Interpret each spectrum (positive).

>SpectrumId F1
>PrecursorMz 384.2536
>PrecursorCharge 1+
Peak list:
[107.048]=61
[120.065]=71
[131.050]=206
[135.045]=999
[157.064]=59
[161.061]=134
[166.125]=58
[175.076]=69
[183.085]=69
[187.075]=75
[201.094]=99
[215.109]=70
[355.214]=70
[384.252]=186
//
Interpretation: Composition C24H34NO3+; not identified further. Confidence 1.00. RT = 11.0 min.
Assigned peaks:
  384.252 = precursor
  187.075 = C12H11O2+
  175.076 = C11H11O2+
  161.061 = C10H9O2+
  157.064 = C11H9O+
  135.045 = C8H7O2+
  131.050 = C9H7O+

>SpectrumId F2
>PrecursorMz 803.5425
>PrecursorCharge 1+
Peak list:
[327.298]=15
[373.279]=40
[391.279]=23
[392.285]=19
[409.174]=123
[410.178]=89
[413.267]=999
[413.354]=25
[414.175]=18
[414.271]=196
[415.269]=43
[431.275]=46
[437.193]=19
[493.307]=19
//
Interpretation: Composition C48H76NaO8+; not identified further. Confidence 0.98. RT = 7.9 min.
Assigned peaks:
  431.275 = C33H35+
  413.267 = C24H38NaO4+

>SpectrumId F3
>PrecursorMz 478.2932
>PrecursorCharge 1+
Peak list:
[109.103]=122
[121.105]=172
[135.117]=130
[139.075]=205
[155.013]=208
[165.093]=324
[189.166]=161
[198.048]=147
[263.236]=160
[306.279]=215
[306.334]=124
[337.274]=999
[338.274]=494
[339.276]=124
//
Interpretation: Lipid: LPE 18:2 (C23H44NO7P, [M+H]+). RT = 8.8 min.
Assigned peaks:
  337.274 = C21H37O3+
  306.279 = C20H36NO+
  139.075 = C8H11O2+
  135.117 = C10H15+

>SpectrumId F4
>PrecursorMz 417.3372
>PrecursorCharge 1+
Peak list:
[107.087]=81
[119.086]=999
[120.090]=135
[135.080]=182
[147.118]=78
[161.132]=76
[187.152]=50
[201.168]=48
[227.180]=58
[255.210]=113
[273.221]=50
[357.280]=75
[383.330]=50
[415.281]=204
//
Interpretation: Composition C27H45O3+; not identified further. Confidence 0.92. RT = 8.3 min.
Assigned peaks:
  357.280 = C24H37O2+ loss of C3H8O
  273.221 = C19H29O+
  255.210 = C19H27+
  227.180 = C17H23+
  161.132 = C12H17+
  147.118 = C11H15+
  135.080 = C9H11O+
  119.086 = C9H11+
Possible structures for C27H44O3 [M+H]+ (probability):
  18% CC1=C(CCC(C)CO)OC2CC3C4CCC5CC(O)CCC5(C)C4CCC3(C)C12
  7% CC1COC2(CC3C(CC4C5CCC6CC(O)CCC6(C)C5CCC34C)O2)C(C)C1
  5% Tigogenin, CC1CCC2(OC1)OC1CC3C4CCC5CC(O)CCC5(C)C4CCC3(C)C1C2C
  4% Secalciferol, C=C1CCC(O)CC1=CC=C1CCCC2(C)C1CCC2C(C)CCC(O)C(C)(C)O
  66% none of these

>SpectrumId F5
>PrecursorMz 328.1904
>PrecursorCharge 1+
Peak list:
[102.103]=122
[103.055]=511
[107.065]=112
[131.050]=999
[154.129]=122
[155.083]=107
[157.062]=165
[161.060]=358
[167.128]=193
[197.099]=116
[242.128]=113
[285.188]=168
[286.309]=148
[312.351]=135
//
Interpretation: Composition C20H26NO3+; not identified further. Confidence 0.93. RT = 9.0 min.
Assigned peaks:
  161.060 = C10H9O2+
  131.050 = C9H7O+
  103.055 = C8H7+

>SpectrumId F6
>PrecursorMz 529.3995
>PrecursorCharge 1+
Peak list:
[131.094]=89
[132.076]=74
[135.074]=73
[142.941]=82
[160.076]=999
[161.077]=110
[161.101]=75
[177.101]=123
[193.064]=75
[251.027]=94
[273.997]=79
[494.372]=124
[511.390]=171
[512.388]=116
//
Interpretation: Composition C32H53N2O4+; not identified further. Confidence 0.91. RT = 11.3 min.
Assigned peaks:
  511.390 = C32H51N2O3+ loss of H2O
  160.076 = C10H10NO+

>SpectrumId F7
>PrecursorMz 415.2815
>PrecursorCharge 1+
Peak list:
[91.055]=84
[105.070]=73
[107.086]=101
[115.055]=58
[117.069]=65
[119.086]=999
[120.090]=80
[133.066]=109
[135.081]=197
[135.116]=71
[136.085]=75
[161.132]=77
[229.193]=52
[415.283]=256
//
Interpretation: Composition C24H40NaO4+; not identified further. Confidence 0.99. RT = 8.7 min.
Assigned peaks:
  415.283 = precursor
  135.081 = C9H11O+
  133.066 = C9H9O+
  119.086 = C9H11+
  115.055 = C9H7+
  107.086 = C8H11+
  105.070 = C8H9+
  91.055 = C7H7+
Possible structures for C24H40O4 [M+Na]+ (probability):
  7% Deoxycholic acid, CC(CCC(=O)O)C1CCC2C3CCC4CC(O)CCC4(C)C3CC(O)C12C
  5% ChenoDeoxyCholic acid, CC(CCC(=O)O)C1CCC2C3C(O)CC4CC(O)CCC4(C)C3CCC12C
  88% none of these

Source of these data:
Organism: Homo sapiens
Acquired on: maXis
Study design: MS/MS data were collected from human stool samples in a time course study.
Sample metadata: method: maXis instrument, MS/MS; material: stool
Title: Human Stool Study from Human Stool
Tags: Human, Time Course, Stool
